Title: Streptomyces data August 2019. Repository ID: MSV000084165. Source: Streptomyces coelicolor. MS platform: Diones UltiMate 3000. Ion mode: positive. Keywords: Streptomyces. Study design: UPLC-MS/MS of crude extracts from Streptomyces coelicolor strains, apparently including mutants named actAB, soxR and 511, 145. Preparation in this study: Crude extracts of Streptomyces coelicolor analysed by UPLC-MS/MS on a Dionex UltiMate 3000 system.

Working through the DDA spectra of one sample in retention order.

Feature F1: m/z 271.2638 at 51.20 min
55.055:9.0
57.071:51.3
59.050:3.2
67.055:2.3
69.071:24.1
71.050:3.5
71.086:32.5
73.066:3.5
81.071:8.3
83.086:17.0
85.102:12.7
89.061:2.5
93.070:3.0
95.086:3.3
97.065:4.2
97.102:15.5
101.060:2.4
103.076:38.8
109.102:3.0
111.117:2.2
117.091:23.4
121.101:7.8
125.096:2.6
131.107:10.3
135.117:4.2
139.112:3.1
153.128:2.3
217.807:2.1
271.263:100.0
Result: Ion C17H35O2+, likely [M+H]+ of C17H34O2; structure open. Likely class: Fatty Acyls.
Peaks:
- 271.263: C17H35O2+ (precursor)
- 139.112: C9H15O+ loss of C8H20O
- 135.117: C10H15+ loss of C7H20O2
- 131.107: C7H15O2+ loss of C10H20
- 125.096: C8H13O+ loss of C9H22O
- 121.101: C9H13+ loss of C8H22O2
- 117.091: C6H13O2+ loss of C11H22
- 111.117: C8H15+ loss of C9H20O2
- 109.102: C8H13+ loss of C9H22O2
- 103.076: C5H11O2+ loss of C12H24
- 101.060: C5H9O2+ loss of C12H26
- 97.102: C7H13+ loss of C10H22O2
- 97.065: C6H9O+ loss of C11H26O
- 95.086: C7H11+ loss of C10H24O2
- 93.070: C7H9+ loss of C10H26O2
- 85.102: C6H13+ loss of C11H22O2
- 83.086: C6H11+ loss of C11H24O2
- 81.071: C6H9+ loss of C11H26O2
- 73.066: C4H9O+ loss of C13H26O
- 71.086: C5H11+
- 71.050: C4H7O+
- 69.071: C5H9+
- 67.055: C5H7+
- 59.050: C3H7O+
- 57.071: C4H9+
- 55.055: C4H7+
Candidates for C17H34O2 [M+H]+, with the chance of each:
- Methyl hexadecanoate, CCCCCCCCCCCCCCCC(=O)OC: 0.38
- not listed: 0.62

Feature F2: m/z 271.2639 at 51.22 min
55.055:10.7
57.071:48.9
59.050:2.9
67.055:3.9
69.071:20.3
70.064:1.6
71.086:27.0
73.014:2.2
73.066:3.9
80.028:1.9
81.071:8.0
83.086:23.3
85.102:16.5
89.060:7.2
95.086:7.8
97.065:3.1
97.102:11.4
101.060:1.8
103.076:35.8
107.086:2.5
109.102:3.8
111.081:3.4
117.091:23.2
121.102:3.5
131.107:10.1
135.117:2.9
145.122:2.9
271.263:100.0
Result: Ion C17H35O2+, likely [M+H]+ of C17H34O2; structure open.
Peaks:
- 271.263: C17H35O2+ (precursor)
- 145.122: C8H17O2+ loss of C9H18
- 135.117: C10H15+ loss of C7H20O2
- 131.107: C7H15O2+ loss of C10H20
- 121.102: C9H13+ loss of C8H22O2
- 117.091: C6H13O2+ loss of C11H22
- 111.081: C7H11O+ loss of C10H24O
- 109.102: C8H13+ loss of C9H22O2
- 107.086: C8H11+ loss of C9H24O2
- 103.076: C5H11O2+ loss of C12H24
- 97.102: C7H13+ loss of C10H22O2
- 97.065: C6H9O+ loss of C11H26O
- 95.086: C7H11+ loss of C10H24O2
- 85.102: C6H13+ loss of C11H22O2
- 83.086: C6H11+ loss of C11H24O2
- 81.071: C6H9+ loss of C11H26O2
- 73.066: C4H9O+ loss of C13H26O
- 71.086: C5H11+
- 69.071: C5H9+
- 67.055: C5H7+
- 59.050: C3H7O+
- 57.071: C4H9+
- 55.055: C4H7+
Candidates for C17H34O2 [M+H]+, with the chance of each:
- Methyl hexadecanoate, CCCCCCCCCCCCCCCC(=O)OC: 0.38
- not listed: 0.62

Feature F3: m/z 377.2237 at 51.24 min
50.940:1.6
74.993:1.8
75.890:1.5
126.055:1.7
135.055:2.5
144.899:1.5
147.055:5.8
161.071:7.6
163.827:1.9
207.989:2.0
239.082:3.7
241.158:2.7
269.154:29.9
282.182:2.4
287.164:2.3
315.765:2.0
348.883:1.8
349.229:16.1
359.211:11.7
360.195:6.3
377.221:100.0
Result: Unassigned.

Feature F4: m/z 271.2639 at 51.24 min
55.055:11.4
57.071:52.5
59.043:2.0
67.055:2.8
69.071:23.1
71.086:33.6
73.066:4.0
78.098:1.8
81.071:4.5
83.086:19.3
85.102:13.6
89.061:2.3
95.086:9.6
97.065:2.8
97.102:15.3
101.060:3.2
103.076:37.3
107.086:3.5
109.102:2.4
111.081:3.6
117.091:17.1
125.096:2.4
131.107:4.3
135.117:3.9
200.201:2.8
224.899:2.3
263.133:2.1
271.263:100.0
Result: Ion C17H35O2+, likely [M+H]+ of C17H34O2; structure open.
Peaks:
- 271.263: C17H35O2+ (precursor)
- 135.117: C10H15+ loss of C7H20O2
- 131.107: C7H15O2+ loss of C10H20
- 125.096: C8H13O+ loss of C9H22O
- 117.091: C6H13O2+ loss of C11H22
- 111.081: C7H11O+ loss of C10H24O
- 109.102: C8H13+ loss of C9H22O2
- 107.086: C8H11+ loss of C9H24O2
- 103.076: C5H11O2+ loss of C12H24
- 101.060: C5H9O2+ loss of C12H26
- 97.102: C7H13+ loss of C10H22O2
- 97.065: C6H9O+ loss of C11H26O
- 95.086: C7H11+ loss of C10H24O2
- 85.102: C6H13+ loss of C11H22O2
- 83.086: C6H11+ loss of C11H24O2
- 81.071: C6H9+ loss of C11H26O2
- 73.066: C4H9O+ loss of C13H26O
- 71.086: C5H11+
- 69.071: C5H9+
- 67.055: C5H7+
- 57.071: C4H9+
- 55.055: C4H7+
Candidates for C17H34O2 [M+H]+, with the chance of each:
- Methyl hexadecanoate, CCCCCCCCCCCCCCCC(=O)OC: 0.38
- not listed: 0.62

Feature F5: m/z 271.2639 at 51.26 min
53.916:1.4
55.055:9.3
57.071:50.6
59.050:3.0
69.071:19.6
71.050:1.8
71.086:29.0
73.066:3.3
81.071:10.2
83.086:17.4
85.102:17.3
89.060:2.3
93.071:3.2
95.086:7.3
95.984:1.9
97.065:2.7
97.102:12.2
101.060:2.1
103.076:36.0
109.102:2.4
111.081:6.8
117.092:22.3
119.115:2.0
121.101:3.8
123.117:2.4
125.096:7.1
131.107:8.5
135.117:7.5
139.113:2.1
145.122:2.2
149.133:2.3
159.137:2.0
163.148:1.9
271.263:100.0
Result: Ion C17H35O2+, likely [M+H]+ of C17H34O2; structure open.
Peaks:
- 271.263: C17H35O2+ (precursor)
- 149.133: C11H17+ loss of C6H18O2
- 145.122: C8H17O2+ loss of C9H18
- 139.113: C9H15O+ loss of C8H20O
- 135.117: C10H15+ loss of C7H20O2
- 131.107: C7H15O2+ loss of C10H20
- 125.096: C8H13O+ loss of C9H22O
- 123.117: C9H15+ loss of C8H20O2
- 121.101: C9H13+ loss of C8H22O2
- 117.092: C6H13O2+ loss of C11H22
- 111.081: C7H11O+ loss of C10H24O
- 109.102: C8H13+ loss of C9H22O2
- 103.076: C5H11O2+ loss of C12H24
- 101.060: C5H9O2+ loss of C12H26
- 97.102: C7H13+ loss of C10H22O2
- 97.065: C6H9O+ loss of C11H26O
- 95.086: C7H11+ loss of C10H24O2
- 93.071: C7H9+ loss of C10H26O2
- 85.102: C6H13+ loss of C11H22O2
- 83.086: C6H11+ loss of C11H24O2
- 81.071: C6H9+ loss of C11H26O2
- 73.066: C4H9O+ loss of C13H26O
- 71.086: C5H11+
- 69.071: C5H9+
- 59.050: C3H7O+
- 57.071: C4H9+
- 55.055: C4H7+
Candidates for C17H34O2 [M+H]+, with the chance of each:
- Methyl hexadecanoate, CCCCCCCCCCCCCCCC(=O)OC: 0.38
- not listed: 0.62

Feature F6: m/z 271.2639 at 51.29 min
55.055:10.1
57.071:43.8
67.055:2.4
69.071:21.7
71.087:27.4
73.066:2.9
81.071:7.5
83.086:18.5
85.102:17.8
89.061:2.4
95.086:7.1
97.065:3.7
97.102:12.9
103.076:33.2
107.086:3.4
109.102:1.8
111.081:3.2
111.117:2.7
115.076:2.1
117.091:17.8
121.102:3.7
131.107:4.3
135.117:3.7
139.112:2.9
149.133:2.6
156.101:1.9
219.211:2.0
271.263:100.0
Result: Ion C17H35O2+, likely [M+H]+ of C17H34O2; structure open. Likely class: Fatty Acyls.
Peaks:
- 271.263: C17H35O2+ (precursor)
- 219.211: C16H27+ loss of CH8O2
- 149.133: C11H17+ loss of C6H18O2
- 139.112: C9H15O+ loss of C8H20O
- 135.117: C10H15+ loss of C7H20O2
- 131.107: C7H15O2+ loss of C10H20
- 121.102: C9H13+ loss of C8H22O2
- 117.091: C6H13O2+ loss of C11H22
- 115.076: C6H11O2+ loss of C11H24
- 111.117: C8H15+ loss of C9H20O2
- 111.081: C7H11O+ loss of C10H24O
- 109.102: C8H13+ loss of C9H22O2
- 107.086: C8H11+ loss of C9H24O2
- 103.076: C5H11O2+ loss of C12H24
- 97.102: C7H13+ loss of C10H22O2
- 97.065: C6H9O+ loss of C11H26O
- 95.086: C7H11+ loss of C10H24O2
- 85.102: C6H13+ loss of C11H22O2
- 83.086: C6H11+ loss of C11H24O2
- 81.071: C6H9+ loss of C11H26O2
- 73.066: C4H9O+ loss of C13H26O
- 71.087: C5H11+
- 69.071: C5H9+
- 67.055: C5H7+
- 57.071: C4H9+
- 55.055: C4H7+
Candidates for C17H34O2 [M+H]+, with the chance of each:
- Methyl hexadecanoate, CCCCCCCCCCCCCCCC(=O)OC: 0.38
- not listed: 0.62

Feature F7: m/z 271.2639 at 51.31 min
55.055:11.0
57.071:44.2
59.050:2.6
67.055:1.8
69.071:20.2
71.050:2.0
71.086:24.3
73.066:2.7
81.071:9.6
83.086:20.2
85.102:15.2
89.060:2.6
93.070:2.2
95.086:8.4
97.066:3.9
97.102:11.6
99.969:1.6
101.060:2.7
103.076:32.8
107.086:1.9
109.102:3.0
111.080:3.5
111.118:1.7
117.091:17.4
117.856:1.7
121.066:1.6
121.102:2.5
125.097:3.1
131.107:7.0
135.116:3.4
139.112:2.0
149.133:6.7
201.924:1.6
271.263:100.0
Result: Ion C17H35O2+, likely [M+H]+ of C17H34O2; structure open.
Peaks:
- 271.263: C17H35O2+ (precursor)
- 149.133: C11H17+ loss of C6H18O2
- 139.112: C9H15O+ loss of C8H20O
- 131.107: C7H15O2+ loss of C10H20
- 125.097: C8H13O+ loss of C9H22O
- 121.102: C9H13+ loss of C8H22O2
- 117.091: C6H13O2+ loss of C11H22
- 111.080: C7H11O+ loss of C10H24O
- 109.102: C8H13+ loss of C9H22O2
- 107.086: C8H11+ loss of C9H24O2
- 103.076: C5H11O2+ loss of C12H24
- 101.060: C5H9O2+ loss of C12H26
- 97.102: C7H13+ loss of C10H22O2
- 97.066: C6H9O+ loss of C11H26O
- 95.086: C7H11+ loss of C10H24O2
- 93.070: C7H9+ loss of C10H26O2
- 85.102: C6H13+ loss of C11H22O2
- 83.086: C6H11+ loss of C11H24O2
- 81.071: C6H9+ loss of C11H26O2
- 73.066: C4H9O+ loss of C13H26O
- 71.086: C5H11+
- 71.050: C4H7O+
- 69.071: C5H9+
- 67.055: C5H7+
- 59.050: C3H7O+
- 57.071: C4H9+
- 55.055: C4H7+
Candidates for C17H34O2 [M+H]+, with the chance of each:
- Methyl hexadecanoate, CCCCCCCCCCCCCCCC(=O)OC: 0.38
- not listed: 0.62

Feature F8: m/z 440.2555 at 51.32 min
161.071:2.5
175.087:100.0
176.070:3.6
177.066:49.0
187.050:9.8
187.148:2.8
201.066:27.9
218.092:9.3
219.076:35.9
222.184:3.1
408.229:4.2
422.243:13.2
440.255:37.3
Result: No confident match or formula.

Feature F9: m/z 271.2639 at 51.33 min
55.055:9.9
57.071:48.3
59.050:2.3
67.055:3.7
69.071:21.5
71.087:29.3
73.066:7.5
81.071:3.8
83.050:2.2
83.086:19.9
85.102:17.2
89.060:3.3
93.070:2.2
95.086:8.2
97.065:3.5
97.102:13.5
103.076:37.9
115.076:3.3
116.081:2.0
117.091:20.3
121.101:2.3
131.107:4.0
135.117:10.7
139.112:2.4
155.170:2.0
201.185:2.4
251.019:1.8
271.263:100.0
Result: Ion C17H35O2+, likely [M+H]+ of C17H34O2; structure open.
Peaks:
- 271.263: C17H35O2+ (precursor)
- 139.112: C9H15O+ loss of C8H20O
- 135.117: C10H15+ loss of C7H20O2
- 131.107: C7H15O2+ loss of C10H20
- 121.101: C9H13+ loss of C8H22O2
- 117.091: C6H13O2+ loss of C11H22
- 115.076: C6H11O2+ loss of C11H24
- 103.076: C5H11O2+ loss of C12H24
- 97.102: C7H13+ loss of C10H22O2
- 97.065: C6H9O+ loss of C11H26O
- 95.086: C7H11+ loss of C10H24O2
- 93.070: C7H9+ loss of C10H26O2
- 85.102: C6H13+ loss of C11H22O2
- 83.086: C6H11+ loss of C11H24O2
- 83.050: C5H7O+ loss of C12H28O
- 81.071: C6H9+ loss of C11H26O2
- 73.066: C4H9O+ loss of C13H26O
- 71.087: C5H11+
- 69.071: C5H9+
- 67.055: C5H7+
- 59.050: C3H7O+
- 57.071: C4H9+
- 55.055: C4H7+
Candidates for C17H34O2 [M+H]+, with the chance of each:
- Methyl hexadecanoate, CCCCCCCCCCCCCCCC(=O)OC: 0.38
- not listed: 0.62

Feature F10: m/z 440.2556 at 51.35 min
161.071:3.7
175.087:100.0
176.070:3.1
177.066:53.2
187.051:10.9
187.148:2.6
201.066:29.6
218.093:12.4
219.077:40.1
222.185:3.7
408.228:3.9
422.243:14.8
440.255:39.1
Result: Not annotated.

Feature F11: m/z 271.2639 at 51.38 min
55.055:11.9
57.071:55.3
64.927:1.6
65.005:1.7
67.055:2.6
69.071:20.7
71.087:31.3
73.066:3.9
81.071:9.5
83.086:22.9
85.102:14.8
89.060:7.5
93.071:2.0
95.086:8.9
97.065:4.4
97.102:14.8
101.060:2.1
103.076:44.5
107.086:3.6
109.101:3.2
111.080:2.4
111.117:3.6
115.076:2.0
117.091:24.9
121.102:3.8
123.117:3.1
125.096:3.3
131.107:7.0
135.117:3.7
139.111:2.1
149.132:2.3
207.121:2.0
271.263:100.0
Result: Ion C17H35O2+, likely [M+H]+ of C17H34O2; structure open.
Peaks:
- 271.263: C17H35O2+ (precursor)
- 149.132: C11H17+ loss of C6H18O2
- 135.117: C10H15+ loss of C7H20O2
- 131.107: C7H15O2+ loss of C10H20
- 125.096: C8H13O+ loss of C9H22O
- 123.117: C9H15+ loss of C8H20O2
- 121.102: C9H13+ loss of C8H22O2
- 117.091: C6H13O2+ loss of C11H22
- 111.117: C8H15+ loss of C9H20O2
- 111.080: C7H11O+ loss of C10H24O
- 109.101: C8H13+ loss of C9H22O2
- 107.086: C8H11+ loss of C9H24O2
- 103.076: C5H11O2+ loss of C12H24
- 97.102: C7H13+ loss of C10H22O2
- 97.065: C6H9O+ loss of C11H26O
- 95.086: C7H11+ loss of C10H24O2
- 85.102: C6H13+ loss of C11H22O2
- 83.086: C6H11+ loss of C11H24O2
- 81.071: C6H9+ loss of C11H26O2
- 73.066: C4H9O+ loss of C13H26O
- 71.087: C5H11+
- 69.071: C5H9+
- 67.055: C5H7+
- 57.071: C4H9+
- 55.055: C4H7+
Candidates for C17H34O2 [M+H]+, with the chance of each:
- Methyl hexadecanoate, CCCCCCCCCCCCCCCC(=O)OC: 0.38
- not listed: 0.62

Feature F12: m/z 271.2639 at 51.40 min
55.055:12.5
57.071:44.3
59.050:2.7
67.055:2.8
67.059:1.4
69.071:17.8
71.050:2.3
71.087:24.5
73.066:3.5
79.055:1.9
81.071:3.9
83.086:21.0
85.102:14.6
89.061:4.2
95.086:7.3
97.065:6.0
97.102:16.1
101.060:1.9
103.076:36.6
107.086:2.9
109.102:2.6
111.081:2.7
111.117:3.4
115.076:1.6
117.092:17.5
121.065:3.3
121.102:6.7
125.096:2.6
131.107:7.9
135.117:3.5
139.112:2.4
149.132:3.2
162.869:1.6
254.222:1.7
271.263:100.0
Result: Ion C17H35O2+, likely [M+H]+ of C17H34O2; structure open. Likely class: Fatty Acyls.
Peaks:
- 271.263: C17H35O2+ (precursor)
- 149.132: C11H17+ loss of C6H18O2
- 139.112: C9H15O+ loss of C8H20O
- 135.117: C10H15+ loss of C7H20O2
- 131.107: C7H15O2+ loss of C10H20
- 125.096: C8H13O+ loss of C9H22O
- 121.102: C9H13+ loss of C8H22O2
- 117.092: C6H13O2+ loss of C11H22
- 111.117: C8H15+ loss of C9H20O2
- 111.081: C7H11O+ loss of C10H24O
- 109.102: C8H13+ loss of C9H22O2
- 107.086: C8H11+ loss of C9H24O2
- 103.076: C5H11O2+ loss of C12H24
- 101.060: C5H9O2+ loss of C12H26
- 97.102: C7H13+ loss of C10H22O2
- 97.065: C6H9O+ loss of C11H26O
- 95.086: C7H11+ loss of C10H24O2
- 85.102: C6H13+ loss of C11H22O2
- 83.086: C6H11+ loss of C11H24O2
- 81.071: C6H9+ loss of C11H26O2
- 79.055: C6H7+ loss of C11H28O2
- 73.066: C4H9O+ loss of C13H26O
- 71.087: C5H11+
- 71.050: C4H7O+
- 69.071: C5H9+
- 67.055: C5H7+
- 59.050: C3H7O+
- 57.071: C4H9+
- 55.055: C4H7+
Candidates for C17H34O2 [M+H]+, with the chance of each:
- Methyl hexadecanoate, CCCCCCCCCCCCCCCC(=O)OC: 0.38
- not listed: 0.62

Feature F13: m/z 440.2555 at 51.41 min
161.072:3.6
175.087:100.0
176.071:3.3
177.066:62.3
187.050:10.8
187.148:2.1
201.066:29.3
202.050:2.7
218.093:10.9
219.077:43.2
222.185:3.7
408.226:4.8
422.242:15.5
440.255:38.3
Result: Unassigned.

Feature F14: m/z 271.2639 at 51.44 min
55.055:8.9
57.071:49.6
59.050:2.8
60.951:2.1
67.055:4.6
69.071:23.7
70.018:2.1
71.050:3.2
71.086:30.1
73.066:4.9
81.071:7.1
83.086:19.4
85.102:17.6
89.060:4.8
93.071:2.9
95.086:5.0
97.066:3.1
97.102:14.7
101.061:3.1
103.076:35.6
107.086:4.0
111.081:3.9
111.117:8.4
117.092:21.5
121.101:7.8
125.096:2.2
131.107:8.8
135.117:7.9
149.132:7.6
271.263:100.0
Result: Ion C17H35O2+, likely [M+H]+ of C17H34O2; structure open.
Peaks:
- 271.263: C17H35O2+ (precursor)
- 135.117: C10H15+ loss of C7H20O2
- 131.107: C7H15O2+ loss of C10H20
- 125.096: C8H13O+ loss of C9H22O
- 121.101: C9H13+ loss of C8H22O2
- 117.092: C6H13O2+ loss of C11H22
- 111.117: C8H15+ loss of C9H20O2
- 111.081: C7H11O+ loss of C10H24O
- 107.086: C8H11+ loss of C9H24O2
- 103.076: C5H11O2+ loss of C12H24
- 101.061: C5H9O2+ loss of C12H26
- 97.102: C7H13+ loss of C10H22O2
- 97.066: C6H9O+ loss of C11H26O
- 95.086: C7H11+ loss of C10H24O2
- 93.071: C7H9+ loss of C10H26O2
- 85.102: C6H13+ loss of C11H22O2
- 83.086: C6H11+ loss of C11H24O2
- 81.071: C6H9+ loss of C11H26O2
- 73.066: C4H9O+ loss of C13H26O
- 71.086: C5H11+
- 71.050: C4H7O+
- 69.071: C5H9+
- 67.055: C5H7+
- 59.050: C3H7O+
- 57.071: C4H9+
- 55.055: C4H7+
Candidates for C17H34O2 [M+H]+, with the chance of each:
- Methyl hexadecanoate, CCCCCCCCCCCCCCCC(=O)OC: 0.38
- not listed: 0.62

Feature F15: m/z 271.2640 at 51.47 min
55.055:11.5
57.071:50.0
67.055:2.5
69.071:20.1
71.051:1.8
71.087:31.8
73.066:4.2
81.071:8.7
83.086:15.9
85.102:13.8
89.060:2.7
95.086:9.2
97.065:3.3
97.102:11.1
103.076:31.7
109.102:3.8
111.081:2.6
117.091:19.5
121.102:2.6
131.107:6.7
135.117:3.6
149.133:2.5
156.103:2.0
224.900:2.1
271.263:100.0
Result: Ion C17H35O2+, likely [M+H]+ of C17H34O2; structure open. Likely class: Fatty Acyls.
Peaks:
- 271.263: C17H35O2+ (precursor)
- 149.133: C11H17+ loss of C6H18O2
- 135.117: C10H15+ loss of C7H20O2
- 131.107: C7H15O2+ loss of C10H20
- 121.102: C9H13+ loss of C8H22O2
- 117.091: C6H13O2+ loss of C11H22
- 111.081: C7H11O+ loss of C10H24O
- 109.102: C8H13+ loss of C9H22O2
- 103.076: C5H11O2+ loss of C12H24
- 97.102: C7H13+ loss of C10H22O2
- 97.065: C6H9O+ loss of C11H26O
- 95.086: C7H11+ loss of C10H24O2
- 85.102: C6H13+ loss of C11H22O2
- 83.086: C6H11+ loss of C11H24O2
- 81.071: C6H9+ loss of C11H26O2
- 73.066: C4H9O+ loss of C13H26O
- 71.087: C5H11+
- 69.071: C5H9+
- 67.055: C5H7+
- 57.071: C4H9+
- 55.055: C4H7+
Candidates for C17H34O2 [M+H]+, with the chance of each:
- Methyl hexadecanoate, CCCCCCCCCCCCCCCC(=O)OC: 0.38
- not listed: 0.62

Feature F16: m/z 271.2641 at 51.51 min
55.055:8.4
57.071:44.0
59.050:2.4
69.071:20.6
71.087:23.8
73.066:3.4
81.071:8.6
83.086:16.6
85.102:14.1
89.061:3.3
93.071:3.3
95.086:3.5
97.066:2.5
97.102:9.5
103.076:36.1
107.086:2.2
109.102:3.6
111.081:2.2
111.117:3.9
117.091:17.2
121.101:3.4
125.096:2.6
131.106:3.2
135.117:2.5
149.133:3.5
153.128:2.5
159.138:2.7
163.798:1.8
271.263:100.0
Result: Ion C17H35O2+, likely [M+H]+ of C17H34O2; structure open.
Peaks:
- 271.263: C17H35O2+ (precursor)
- 159.138: C9H19O2+ loss of C8H16
- 149.133: C11H17+ loss of C6H18O2
- 135.117: C10H15+ loss of C7H20O2
- 125.096: C8H13O+ loss of C9H22O
- 121.101: C9H13+ loss of C8H22O2
- 117.091: C6H13O2+ loss of C11H22
- 111.117: C8H15+ loss of C9H20O2
- 111.081: C7H11O+ loss of C10H24O
- 109.102: C8H13+ loss of C9H22O2
- 107.086: C8H11+ loss of C9H24O2
- 103.076: C5H11O2+ loss of C12H24
- 97.102: C7H13+ loss of C10H22O2
- 97.066: C6H9O+ loss of C11H26O
- 95.086: C7H11+ loss of C10H24O2
- 93.071: C7H9+ loss of C10H26O2
- 85.102: C6H13+ loss of C11H22O2
- 83.086: C6H11+ loss of C11H24O2
- 81.071: C6H9+ loss of C11H26O2
- 73.066: C4H9O+ loss of C13H26O
- 71.087: C5H11+
- 69.071: C5H9+
- 59.050: C3H7O+
- 57.071: C4H9+
- 55.055: C4H7+
Candidates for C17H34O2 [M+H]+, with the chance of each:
- Methyl hexadecanoate, CCCCCCCCCCCCCCCC(=O)OC: 0.38
- not listed: 0.62

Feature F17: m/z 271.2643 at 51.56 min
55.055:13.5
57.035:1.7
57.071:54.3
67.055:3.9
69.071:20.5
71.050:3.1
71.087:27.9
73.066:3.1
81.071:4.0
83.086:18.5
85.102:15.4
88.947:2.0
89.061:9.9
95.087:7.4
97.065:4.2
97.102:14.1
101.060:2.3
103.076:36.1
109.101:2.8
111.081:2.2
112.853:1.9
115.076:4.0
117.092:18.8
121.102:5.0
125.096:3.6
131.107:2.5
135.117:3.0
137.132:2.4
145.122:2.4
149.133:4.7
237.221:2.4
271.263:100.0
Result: Ion C17H35O2+, likely [M+H]+ of C17H34O2; structure open.
Peaks:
- 271.263: C17H35O2+ (precursor)
- 149.133: C11H17+ loss of C6H18O2
- 145.122: C8H17O2+ loss of C9H18
- 135.117: C10H15+ loss of C7H20O2
- 131.107: C7H15O2+ loss of C10H20
- 125.096: C8H13O+ loss of C9H22O
- 121.102: C9H13+ loss of C8H22O2
- 117.092: C6H13O2+ loss of C11H22
- 115.076: C6H11O2+ loss of C11H24
- 111.081: C7H11O+ loss of C10H24O
- 109.101: C8H13+ loss of C9H22O2
- 103.076: C5H11O2+ loss of C12H24
- 101.060: C5H9O2+ loss of C12H26
- 97.102: C7H13+ loss of C10H22O2
- 97.065: C6H9O+ loss of C11H26O
- 95.087: C7H11+ loss of C10H24O2
- 85.102: C6H13+ loss of C11H22O2
- 83.086: C6H11+ loss of C11H24O2
- 81.071: C6H9+ loss of C11H26O2
- 73.066: C4H9O+ loss of C13H26O
- 71.087: C5H11+
- 71.050: C4H7O+
- 69.071: C5H9+
- 67.055: C5H7+
- 57.071: C4H9+
- 55.055: C4H7+
Candidates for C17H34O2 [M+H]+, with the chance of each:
- Methyl hexadecanoate, CCCCCCCCCCCCCCCC(=O)OC: 0.38
- not listed: 0.62

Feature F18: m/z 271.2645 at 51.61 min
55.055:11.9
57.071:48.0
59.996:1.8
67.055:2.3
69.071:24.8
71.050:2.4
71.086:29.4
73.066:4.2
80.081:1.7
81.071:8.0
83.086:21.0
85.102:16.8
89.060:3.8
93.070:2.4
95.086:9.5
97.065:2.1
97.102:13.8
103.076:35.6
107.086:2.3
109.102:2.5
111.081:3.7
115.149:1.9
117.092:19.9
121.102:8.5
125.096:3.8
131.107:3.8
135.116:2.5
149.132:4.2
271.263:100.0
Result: Ion C17H35O2+, likely [M+H]+ of C17H34O2; structure open.
Peaks:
- 271.263: C17H35O2+ (precursor)
- 149.132: C11H17+ loss of C6H18O2
- 131.107: C7H15O2+ loss of C10H20
- 125.096: C8H13O+ loss of C9H22O
- 121.102: C9H13+ loss of C8H22O2
- 117.092: C6H13O2+ loss of C11H22
- 111.081: C7H11O+ loss of C10H24O
- 109.102: C8H13+ loss of C9H22O2
- 107.086: C8H11+ loss of C9H24O2
- 103.076: C5H11O2+ loss of C12H24
- 97.102: C7H13+ loss of C10H22O2
- 97.065: C6H9O+ loss of C11H26O
- 95.086: C7H11+ loss of C10H24O2
- 93.070: C7H9+ loss of C10H26O2
- 85.102: C6H13+ loss of C11H22O2
- 83.086: C6H11+ loss of C11H24O2
- 81.071: C6H9+ loss of C11H26O2
- 73.066: C4H9O+ loss of C13H26O
- 71.086: C5H11+
- 71.050: C4H7O+
- 69.071: C5H9+
- 67.055: C5H7+
- 57.071: C4H9+
- 55.055: C4H7+
Candidates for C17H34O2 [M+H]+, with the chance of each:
- Methyl hexadecanoate, CCCCCCCCCCCCCCCC(=O)OC: 0.38
- not listed: 0.62
